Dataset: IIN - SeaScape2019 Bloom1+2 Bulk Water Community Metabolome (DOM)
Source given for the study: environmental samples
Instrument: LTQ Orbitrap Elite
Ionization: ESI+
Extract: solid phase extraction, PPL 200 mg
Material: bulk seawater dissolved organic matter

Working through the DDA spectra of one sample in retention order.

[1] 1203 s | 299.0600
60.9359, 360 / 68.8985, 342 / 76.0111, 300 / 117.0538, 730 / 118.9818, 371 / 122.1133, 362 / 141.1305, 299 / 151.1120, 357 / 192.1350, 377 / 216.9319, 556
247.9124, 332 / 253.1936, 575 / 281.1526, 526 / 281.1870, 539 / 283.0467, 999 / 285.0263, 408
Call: Not annotated.

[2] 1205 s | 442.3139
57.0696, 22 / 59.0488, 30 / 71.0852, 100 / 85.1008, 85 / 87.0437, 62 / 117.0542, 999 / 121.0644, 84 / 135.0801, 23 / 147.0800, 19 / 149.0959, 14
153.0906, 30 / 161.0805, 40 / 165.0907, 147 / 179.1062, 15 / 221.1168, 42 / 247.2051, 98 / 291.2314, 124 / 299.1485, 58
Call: Ion formula C24H44NO6+; adduct and structure open. Likely class: Phenol ethers. Estimated probability 1.00.
Assigned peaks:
  71.0852 C5H11+
  85.1008 C6H13+
  87.0437 C4H7O2+
  117.0542 C5H9O3+
  121.0644 C8H9O+
  161.0805 C7H13O4+
  165.0907 C10H13O2+
  221.1168 C13H17O3+
  247.2051 C17H27O+ (loss of C7H17NO5)
  291.2314 C19H31O2+ (loss of C5H13NO4)
  299.1485 C15H23O6+ (loss of C9H21N)

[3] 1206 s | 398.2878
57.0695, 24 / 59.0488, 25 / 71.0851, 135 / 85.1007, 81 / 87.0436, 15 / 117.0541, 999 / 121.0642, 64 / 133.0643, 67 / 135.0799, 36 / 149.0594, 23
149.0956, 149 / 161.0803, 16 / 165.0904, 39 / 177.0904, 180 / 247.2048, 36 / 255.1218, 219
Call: Ion formula C22H40NO5+; adduct and structure open. Likely class: Phenol ethers. Estimated probability 1.00.
Assigned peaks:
  71.0851 C5H11+
  85.1007 C6H13+
  117.0541 C5H9O3+
  121.0642 C8H9O+
  133.0643 C9H9O+
  149.0956 C10H13O+
  177.0904 C11H13O2+
  255.1218 C13H19O5+ (loss of C9H21N)

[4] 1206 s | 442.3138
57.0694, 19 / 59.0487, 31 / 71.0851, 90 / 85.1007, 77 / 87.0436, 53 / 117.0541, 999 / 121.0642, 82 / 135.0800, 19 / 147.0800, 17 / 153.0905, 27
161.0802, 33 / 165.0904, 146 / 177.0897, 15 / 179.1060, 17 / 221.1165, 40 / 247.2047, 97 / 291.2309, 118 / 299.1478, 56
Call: Ion formula C24H44NO6+; adduct and structure open. Likely class: Phenol ethers. Estimated probability 1.00.
Assigned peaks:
  71.0851 C5H11+
  85.1007 C6H13+
  87.0436 C4H7O2+
  117.0541 C5H9O3+
  121.0642 C8H9O+
  165.0904 C10H13O2+
  247.2047 C17H27O+ (loss of C7H17NO5)
  291.2309 C19H31O2+ (loss of C5H13NO4)
  299.1478 C15H23O6+ (loss of C9H21N)

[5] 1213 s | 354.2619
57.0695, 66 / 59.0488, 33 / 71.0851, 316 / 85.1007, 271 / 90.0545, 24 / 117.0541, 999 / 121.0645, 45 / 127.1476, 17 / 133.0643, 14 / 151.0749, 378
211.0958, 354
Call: Ion formula C20H36NO4+; adduct and structure open. Estimated probability 1.00.
Assigned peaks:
  57.0695 C4H9+
  71.0851 C5H11+
  85.1007 C6H13+
  117.0541 C5H9O3+
  121.0645 C8H9O+
  151.0749 C9H11O2+
  211.0958 C11H15O4+ (loss of C9H21N)

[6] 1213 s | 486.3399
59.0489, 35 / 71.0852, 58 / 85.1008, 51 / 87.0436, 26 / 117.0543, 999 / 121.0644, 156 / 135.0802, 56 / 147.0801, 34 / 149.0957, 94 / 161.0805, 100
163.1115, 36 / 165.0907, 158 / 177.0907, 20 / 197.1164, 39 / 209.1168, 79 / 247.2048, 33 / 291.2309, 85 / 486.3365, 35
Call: Ion formula C26H48NO7+; adduct and structure open. Estimated probability 0.99.
Assigned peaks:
  71.0852 C5H11+
  85.1008 C6H13+
  117.0543 C5H9O3+
  121.0644 C8H9O+
  135.0802 C9H11O+
  149.0957 C10H13O+
  161.0805 C7H13O4+
  165.0907 C10H13O2+
  209.1168 C12H17O3+
  291.2309 C19H31O2+ (loss of C7H17NO5)
  486.3365 precursor

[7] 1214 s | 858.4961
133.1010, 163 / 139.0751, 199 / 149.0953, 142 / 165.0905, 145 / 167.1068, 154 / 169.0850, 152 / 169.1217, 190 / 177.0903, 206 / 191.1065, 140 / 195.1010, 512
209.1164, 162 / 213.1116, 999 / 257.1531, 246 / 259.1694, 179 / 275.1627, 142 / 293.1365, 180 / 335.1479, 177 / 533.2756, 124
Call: Level 3: related to the [M+NH4]+ ion of pectenotoxin 2, CC1=CC(C)CC2(C)CCC(O2)C23CCC(C)(CC(O2)C2OC(C)(CC2=O)C(O)C2CCC4(CCCC(O4)C(C)C(=O)OC4CC(C5(O)OCCC(C)C5O)OC4C=C1)O2)O3, with -H2O (-18.0106 Da). Ion formula C47H72NO13+. The scaffold is a hypothesis.
Assigned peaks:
  133.1010 C10H13+
  139.0751 C8H11O2+
  149.0953 C10H13O+
  165.0905 C10H13O2+
  167.1068 C10H15O2+
  169.1217 C10H17O2+
  177.0903 C11H13O2+
  191.1065 C12H15O2+
  195.1010 C11H15O3+
  209.1164 C12H17O3+
  213.1116 C11H17O4+
  257.1531 C17H21O2+
  275.1627 C17H23O3+
  293.1365 C16H21O5+
  335.1479 C18H23O6+

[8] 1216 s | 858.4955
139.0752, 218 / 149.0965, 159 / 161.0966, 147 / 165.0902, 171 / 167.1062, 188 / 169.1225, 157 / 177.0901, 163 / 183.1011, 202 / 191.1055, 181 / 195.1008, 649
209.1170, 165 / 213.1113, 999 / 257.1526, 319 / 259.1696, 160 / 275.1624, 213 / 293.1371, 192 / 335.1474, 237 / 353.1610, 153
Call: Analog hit: pectenotoxin 2 | CC1=CC(C)CC2(C)CCC(O2)C23CCC(C)(CC(O2)C2OC(C)(CC2=O)C(O)C2CCC4(CCCC(O4)C(C)C(=O)OC4CC(C5(O)OCCC(C)C5O)OC4C=C1)O2)O3 | [M+NH4]+ | delta -18.0106 | -H2O. That gives C47H72NO13+. The link is tentative.
Assigned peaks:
  139.0752 C8H11O2+
  149.0965 C10H13O+
  165.0902 C10H13O2+
  167.1062 C10H15O2+
  169.1225 C10H17O2+
  177.0901 C11H13O2+
  183.1011 C10H15O3+
  191.1055 C12H15O2+
  195.1008 C11H15O3+
  209.1170 C12H17O3+
  213.1113 C11H17O4+
  257.1526 C17H21O2+
  275.1624 C17H23O3+
  293.1371 C16H21O5+
  335.1474 C18H23O6+
  353.1610 C21H23NO4+•

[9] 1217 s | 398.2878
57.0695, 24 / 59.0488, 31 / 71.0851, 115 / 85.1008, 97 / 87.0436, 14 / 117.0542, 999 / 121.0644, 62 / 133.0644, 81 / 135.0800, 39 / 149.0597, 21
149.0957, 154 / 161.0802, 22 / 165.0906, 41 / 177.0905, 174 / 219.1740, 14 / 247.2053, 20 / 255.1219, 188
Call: Ion formula C22H40NO5+; adduct and structure open. Likely class: Phenol ethers. Estimated probability 1.00.
Assigned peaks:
  71.0851 C5H11+
  85.1008 C6H13+
  117.0542 C5H9O3+
  121.0644 C8H9O+
  133.0644 C9H9O+
  149.0957 C10H13O+
  165.0906 C10H13O2+
  177.0905 C11H13O2+
  255.1219 C13H19O5+ (loss of C9H21N)

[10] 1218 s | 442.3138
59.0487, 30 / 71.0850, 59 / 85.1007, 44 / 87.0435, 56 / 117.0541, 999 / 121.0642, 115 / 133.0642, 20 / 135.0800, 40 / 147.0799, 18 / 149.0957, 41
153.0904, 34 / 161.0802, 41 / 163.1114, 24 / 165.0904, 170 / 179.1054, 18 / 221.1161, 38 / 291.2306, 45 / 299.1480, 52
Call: Ion formula C24H44NO6+; adduct and structure open. Likely class: Phenol ethers. Estimated probability 1.00.
Assigned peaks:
  71.0850 C5H11+
  85.1007 C6H13+
  87.0435 C4H7O2+
  117.0541 C5H9O3+
  121.0642 C8H9O+
  149.0957 C10H13O+
  161.0802 C7H13O4+
  165.0904 C10H13O2+
  291.2306 C19H31O2+ (loss of C5H13NO4)
  299.1480 C15H23O6+ (loss of C9H21N)

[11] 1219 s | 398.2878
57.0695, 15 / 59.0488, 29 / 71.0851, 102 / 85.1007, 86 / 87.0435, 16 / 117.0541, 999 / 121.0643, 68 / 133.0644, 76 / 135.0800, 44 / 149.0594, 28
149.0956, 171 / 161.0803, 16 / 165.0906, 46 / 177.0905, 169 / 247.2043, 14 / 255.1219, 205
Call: Ion formula C22H40NO5+; adduct and structure open. Likely class: Phenol ethers. Estimated probability 1.00.
Assigned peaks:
  71.0851 C5H11+
  85.1007 C6H13+
  117.0541 C5H9O3+
  121.0643 C8H9O+
  133.0644 C9H9O+
  135.0800 C9H11O+
  149.0956 C10H13O+
  165.0906 C10H13O2+
  177.0905 C11H13O2+
  255.1219 C13H19O5+ (loss of C9H21N)

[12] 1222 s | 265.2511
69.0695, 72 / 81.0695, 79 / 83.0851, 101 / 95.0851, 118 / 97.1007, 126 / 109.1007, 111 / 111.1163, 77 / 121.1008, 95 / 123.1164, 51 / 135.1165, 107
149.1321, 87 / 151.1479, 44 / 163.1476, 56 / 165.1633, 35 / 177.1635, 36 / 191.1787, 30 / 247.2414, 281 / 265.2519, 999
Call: Ion formula C18H33O+; adduct and structure open. Likely class: Fatty Acyls. Estimated probability 1.00.
Assigned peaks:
  69.0695 C5H9+ (loss of C13H24O)
  81.0695 C6H9+ (loss of C12H24O)
  83.0851 C6H11+ (loss of C12H22O)
  95.0851 C7H11+ (loss of C11H22O)
  97.1007 C7H13+ (loss of C11H20O)
  109.1007 C8H13+ (loss of C10H20O)
  111.1163 C8H15+ (loss of C10H18O)
  121.1008 C9H13+ (loss of C9H20O)
  123.1164 C9H15+ (loss of C9H18O)
  135.1165 C10H15+ (loss of C8H18O)
  149.1321 C11H17+ (loss of C7H16O)
  151.1479 C11H19+ (loss of C7H14O)
  163.1476 C12H19+ (loss of C6H14O)
  165.1633 C12H21+ (loss of C6H12O)
  177.1635 C13H21+ (loss of C5H12O)
  191.1787 C14H23+ (loss of C4H10O)
  247.2414 C18H31+ (loss of H2O)
  265.2519 precursor

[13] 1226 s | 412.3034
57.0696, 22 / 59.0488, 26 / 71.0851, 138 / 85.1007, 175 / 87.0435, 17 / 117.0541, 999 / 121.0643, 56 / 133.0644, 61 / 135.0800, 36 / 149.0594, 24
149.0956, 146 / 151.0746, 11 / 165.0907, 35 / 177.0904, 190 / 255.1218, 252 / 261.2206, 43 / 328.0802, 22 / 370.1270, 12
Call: Ion formula C23H42NO5+; adduct and structure open. Estimated probability 0.99.
Assigned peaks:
  71.0851 C5H11+
  85.1007 C6H13+
  117.0541 C5H9O3+
  121.0643 C8H9O+
  133.0644 C9H9O+
  149.0956 C10H13O+
  177.0904 C11H13O2+
  255.1218 C13H19O5+ (loss of C10H23N)
  261.2206 C18H29O+ (loss of C5H13NO4)

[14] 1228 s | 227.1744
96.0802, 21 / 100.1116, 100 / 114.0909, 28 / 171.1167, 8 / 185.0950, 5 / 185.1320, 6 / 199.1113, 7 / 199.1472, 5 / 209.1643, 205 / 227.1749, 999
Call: Ion formula C12H23N2O2+; adduct and structure open. Estimated probability 0.99.
Assigned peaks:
  96.0802 C6H10N+ (loss of C6H13NO2)
  100.1116 C6H14N+ (loss of C6H9NO2)
  114.0909 C6H12NO+ (loss of C6H11NO)
  209.1643 C12H21N2O+ (loss of H2O)
  227.1749 precursor

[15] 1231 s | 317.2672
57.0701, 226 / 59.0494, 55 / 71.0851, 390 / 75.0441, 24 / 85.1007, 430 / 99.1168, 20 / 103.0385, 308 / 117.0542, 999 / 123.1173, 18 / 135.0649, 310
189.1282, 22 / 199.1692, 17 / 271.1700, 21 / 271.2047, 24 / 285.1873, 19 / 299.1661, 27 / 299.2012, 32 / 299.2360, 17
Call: Likely formula C18H36O4 ([M+H]+, ion C18H37O4+). Estimated probability 0.98.
Assigned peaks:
  57.0701 C4H9+
  59.0494 C3H7O+
  71.0851 C5H11+
  85.1007 C6H13+
  103.0385 C4H7O3+
  117.0542 C5H9O3+
  135.0649 C5H11O4+ (loss of C13H26)

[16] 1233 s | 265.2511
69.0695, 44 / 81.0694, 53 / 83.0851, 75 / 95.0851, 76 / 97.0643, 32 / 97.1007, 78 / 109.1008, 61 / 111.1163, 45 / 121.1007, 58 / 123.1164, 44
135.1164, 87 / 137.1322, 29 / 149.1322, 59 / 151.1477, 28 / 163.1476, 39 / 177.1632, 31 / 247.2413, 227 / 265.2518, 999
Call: Ion formula C18H33O+; adduct and structure open. Likely class: Fatty Acyls. Estimated probability 1.00.
Assigned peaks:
  69.0695 C5H9+ (loss of C13H24O)
  81.0694 C6H9+ (loss of C12H24O)
  83.0851 C6H11+ (loss of C12H22O)
  95.0851 C7H11+ (loss of C11H22O)
  97.0643 C6H9O+ (loss of C12H24)
  97.1007 C7H13+ (loss of C11H20O)
  109.1008 C8H13+ (loss of C10H20O)
  111.1163 C8H15+ (loss of C10H18O)
  121.1007 C9H13+ (loss of C9H20O)
  123.1164 C9H15+ (loss of C9H18O)
  135.1164 C10H15+ (loss of C8H18O)
  137.1322 C10H17+ (loss of C8H16O)
  149.1322 C11H17+ (loss of C7H16O)
  151.1477 C11H19+ (loss of C7H14O)
  163.1476 C12H19+ (loss of C6H14O)
  177.1632 C13H21+ (loss of C5H12O)
  247.2413 C18H31+ (loss of H2O)
  265.2518 precursor

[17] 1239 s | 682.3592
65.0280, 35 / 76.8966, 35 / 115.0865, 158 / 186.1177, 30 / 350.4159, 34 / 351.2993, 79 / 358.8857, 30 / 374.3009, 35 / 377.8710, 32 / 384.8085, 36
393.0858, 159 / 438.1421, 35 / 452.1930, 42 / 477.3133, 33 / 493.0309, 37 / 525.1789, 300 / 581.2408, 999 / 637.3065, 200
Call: Unassigned.

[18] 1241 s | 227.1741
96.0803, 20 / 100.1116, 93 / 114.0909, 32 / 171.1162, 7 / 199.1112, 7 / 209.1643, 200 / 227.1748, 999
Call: Likely formula C12H22N2O2 ([M+H]+, ion C12H23N2O2+). Estimated probability 0.93.
Structure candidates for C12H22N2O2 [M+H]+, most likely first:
  1,8-diazacyclotetradeca-7,14-diene-7,14-diol, OC1=NCCCCCC(O)=NCCCCC1: 0.41
  1,8-diazacyclotetradecane-2,7-dione, O=C1CCCCC(=O)NCCCCCCN1: 0.11
  6-(3,4,5,6-tetrahydro-2H-azepin-7-ylamino)hexanoic acid, O=C(O)CCCCCNC1=NCCCCC1: 0.06
  something else: 0.42
Assigned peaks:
  96.0803 C6H10N+ (loss of C6H13NO2)
  100.1116 C6H14N+ (loss of C6H9NO2)
  114.0909 C6H12NO+ (loss of C6H11NO)
  209.1643 C12H21N2O+ (loss of H2O)
  227.1748 precursor

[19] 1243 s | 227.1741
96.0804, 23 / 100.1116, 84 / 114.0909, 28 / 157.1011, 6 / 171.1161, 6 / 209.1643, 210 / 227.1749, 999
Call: Likely formula C12H22N2O2 ([M+H]+, ion C12H23N2O2+). Estimated probability 0.93.
Structure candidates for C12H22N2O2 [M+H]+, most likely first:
  1,8-diazacyclotetradeca-7,14-diene-7,14-diol, OC1=NCCCCCC(O)=NCCCCC1: 0.41
  1,8-diazacyclotetradecane-2,7-dione, O=C1CCCCC(=O)NCCCCCCN1: 0.11
  6-(3,4,5,6-tetrahydro-2H-azepin-7-ylamino)hexanoic acid, O=C(O)CCCCCNC1=NCCCCC1: 0.06
  something else: 0.42
Assigned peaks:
  96.0804 C6H10N+ (loss of C6H13NO2)
  100.1116 C6H14N+ (loss of C6H9NO2)
  114.0909 C6H12NO+ (loss of C6H11NO)
  209.1643 C12H21N2O+ (loss of H2O)
  227.1749 precursor

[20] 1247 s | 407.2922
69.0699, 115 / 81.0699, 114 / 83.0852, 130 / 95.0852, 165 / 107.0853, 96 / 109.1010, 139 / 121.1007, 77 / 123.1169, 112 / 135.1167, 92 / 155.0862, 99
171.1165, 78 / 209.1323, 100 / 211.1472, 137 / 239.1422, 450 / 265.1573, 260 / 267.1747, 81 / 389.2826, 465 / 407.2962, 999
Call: Unknown.

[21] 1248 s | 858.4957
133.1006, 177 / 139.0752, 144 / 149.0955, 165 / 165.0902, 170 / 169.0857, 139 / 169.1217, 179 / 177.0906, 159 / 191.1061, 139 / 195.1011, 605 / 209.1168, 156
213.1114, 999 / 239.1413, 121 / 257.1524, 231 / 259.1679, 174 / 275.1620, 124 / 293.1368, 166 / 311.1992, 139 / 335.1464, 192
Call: Ion formula C47H72NO13+; adduct and structure open. Estimated probability 0.97.
Assigned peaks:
  133.1006 C10H13+
  139.0752 C8H11O2+
  149.0955 C10H13O+
  165.0902 C10H13O2+
  169.0857 C9H13O3+
  169.1217 C10H17O2+
  177.0906 C11H13O2+
  191.1061 C12H15O2+
  195.1011 C11H15O3+
  209.1168 C12H17O3+
  213.1114 C11H17O4+
  239.1413 C17H19O+
  257.1524 C17H21O2+
  259.1679 C17H23O2+
  293.1368 C16H21O5+
  311.1992 C21H27O2+

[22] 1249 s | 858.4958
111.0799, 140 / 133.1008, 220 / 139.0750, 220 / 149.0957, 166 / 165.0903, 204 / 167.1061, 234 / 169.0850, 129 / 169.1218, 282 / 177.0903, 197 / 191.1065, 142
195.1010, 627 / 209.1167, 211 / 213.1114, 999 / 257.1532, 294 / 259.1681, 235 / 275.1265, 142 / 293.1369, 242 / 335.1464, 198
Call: Ion formula C47H72NO13+; adduct and structure open. Estimated probability 0.97.
Assigned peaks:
  111.0799 C7H11O+
  133.1008 C10H13+
  139.0750 C8H11O2+
  149.0957 C10H13O+
  165.0903 C10H13O2+
  167.1061 C10H15O2+
  169.0850 C9H13O3+
  169.1218 C10H17O2+
  177.0903 C11H13O2+
  191.1065 C12H15O2+
  195.1010 C11H15O3+
  209.1167 C12H17O3+
  213.1114 C11H17O4+
  257.1532 C17H21O2+
  259.1681 C17H23O2+
  275.1265 C16H19O4+
  293.1369 C16H21O5+

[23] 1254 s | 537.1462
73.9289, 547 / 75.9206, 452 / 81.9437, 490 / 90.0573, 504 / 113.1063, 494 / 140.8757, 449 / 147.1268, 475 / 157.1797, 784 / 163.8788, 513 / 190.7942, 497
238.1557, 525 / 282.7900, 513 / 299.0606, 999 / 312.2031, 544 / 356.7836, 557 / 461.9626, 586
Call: Unknown.

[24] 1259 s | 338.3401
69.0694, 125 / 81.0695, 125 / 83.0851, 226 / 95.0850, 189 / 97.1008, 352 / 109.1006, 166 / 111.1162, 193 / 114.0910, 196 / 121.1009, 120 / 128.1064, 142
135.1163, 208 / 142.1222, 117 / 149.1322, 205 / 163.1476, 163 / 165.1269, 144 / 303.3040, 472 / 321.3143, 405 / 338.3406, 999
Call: Likely formula C22H43NO ([M+H]+, ion C22H44NO+). Likely class: Fatty Acyls. Estimated probability 0.98.
Assigned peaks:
  69.0694 C5H9+
  81.0695 C6H9+
  83.0851 C6H11+
  95.0850 C7H11+
  97.1008 C7H13+
  109.1006 C8H13+
  111.1162 C8H15+
  114.0910 C6H12NO+
  121.1009 C9H13+
  128.1064 C7H14NO+
  135.1163 C10H15+
  142.1222 C8H16NO+ (loss of C14H28)
  149.1322 C11H17+ (loss of C11H27NO)
  163.1476 C12H19+ (loss of C10H25NO)
  165.1269 C11H17O+ (loss of C11H27N)
  303.3040 C22H39+ (loss of H2O + NH3)
  321.3143 C22H41O+ (loss of NH3)
  338.3406 precursor

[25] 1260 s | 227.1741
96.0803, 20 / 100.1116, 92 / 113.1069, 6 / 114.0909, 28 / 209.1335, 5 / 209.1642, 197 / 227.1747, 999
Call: Likely formula C12H22N2O2 ([M+H]+, ion C12H23N2O2+). Estimated probability 0.93.
Structure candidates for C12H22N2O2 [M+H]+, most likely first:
  1,8-diazacyclotetradeca-7,14-diene-7,14-diol, OC1=NCCCCCC(O)=NCCCCC1: 0.41
  1,8-diazacyclotetradecane-2,7-dione, O=C1CCCCC(=O)NCCCCCCN1: 0.11
  6-(3,4,5,6-tetrahydro-2H-azepin-7-ylamino)hexanoic acid, O=C(O)CCCCCNC1=NCCCCC1: 0.06
  something else: 0.42
Assigned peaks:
  96.0803 C6H10N+ (loss of C6H13NO2)
  100.1116 C6H14N+ (loss of C6H9NO2)
  114.0909 C6H12NO+ (loss of C6H11NO)
  209.1642 C12H21N2O+ (loss of H2O)
  227.1747 precursor

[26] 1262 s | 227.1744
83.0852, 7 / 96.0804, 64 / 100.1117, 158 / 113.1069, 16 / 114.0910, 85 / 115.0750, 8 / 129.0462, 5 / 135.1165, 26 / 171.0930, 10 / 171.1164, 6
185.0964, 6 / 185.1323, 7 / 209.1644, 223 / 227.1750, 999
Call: Ion formula C12H23N2O2+; adduct and structure open. Estimated probability 0.99.
Assigned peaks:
  96.0804 C6H10N+ (loss of C6H13NO2)
  100.1117 C6H14N+ (loss of C6H9NO2)
  113.1069 C6H13N2+ (loss of C6H10O2)
  114.0910 C6H12NO+ (loss of C6H11NO)
  135.1165 C10H15+ (loss of C2H8N2O2)
  209.1644 C12H21N2O+ (loss of H2O)
  227.1750 precursor

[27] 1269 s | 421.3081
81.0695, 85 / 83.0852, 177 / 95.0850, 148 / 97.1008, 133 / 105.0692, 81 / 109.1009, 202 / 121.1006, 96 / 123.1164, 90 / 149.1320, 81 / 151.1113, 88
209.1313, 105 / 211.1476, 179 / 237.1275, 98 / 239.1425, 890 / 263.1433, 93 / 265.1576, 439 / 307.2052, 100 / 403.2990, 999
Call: Unassigned.

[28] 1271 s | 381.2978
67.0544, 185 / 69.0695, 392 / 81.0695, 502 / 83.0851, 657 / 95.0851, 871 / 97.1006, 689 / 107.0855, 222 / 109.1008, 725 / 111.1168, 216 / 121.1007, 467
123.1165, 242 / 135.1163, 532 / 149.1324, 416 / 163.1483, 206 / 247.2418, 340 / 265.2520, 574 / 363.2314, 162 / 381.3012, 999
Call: Not annotated.

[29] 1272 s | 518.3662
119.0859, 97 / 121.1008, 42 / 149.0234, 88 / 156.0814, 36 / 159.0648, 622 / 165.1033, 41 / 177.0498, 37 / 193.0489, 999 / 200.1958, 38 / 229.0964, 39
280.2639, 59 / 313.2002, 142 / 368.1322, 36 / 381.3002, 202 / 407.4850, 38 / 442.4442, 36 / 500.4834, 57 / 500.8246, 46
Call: Ion formula C27H52NO8+; adduct and structure open. Estimated probability 0.99.
Assigned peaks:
  119.0859 C9H11+
  121.1008 C9H13+
  149.0234 C8H5O3+
  159.0648 C7H11O4+
  193.0489 C10H9O4+
  313.2002 C17H29O5+
  381.3002 C26H39NO+•
